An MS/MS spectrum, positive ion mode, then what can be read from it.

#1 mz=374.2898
55.0548 (36) C4H7+; 67.0545 (58) C5H7+; 69.0702 (75) C5H9+; 71.0859 (33) C5H11+; 81.0700 (83) C6H9+; 83.0857 (34) C6H11+; 93.0698 (63) C7H9+; 95.0855 (100) C7H11+
97.1012 (37) C7H13+; 107.0855 (48) C8H11+; 109.1013 (47) C8H13+; 119.0857 (34) C9H11+; 121.1011 (47); 125.0962 (35) C8H13O+; 159.1015 (45) C8H15O3+; 173.1170 (46) C9H17O3+
177.1273 (37) C12H17O+; 275.2003 (78) C18H27O2+
Call: Ion C20H40NO5+, likely [M+NH4]+ of C20H36O5; structure open. (p = 0.98). Retention 335 s.

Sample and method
Source given for the study: environmental samples
Acquired on: Q Exactive
Method: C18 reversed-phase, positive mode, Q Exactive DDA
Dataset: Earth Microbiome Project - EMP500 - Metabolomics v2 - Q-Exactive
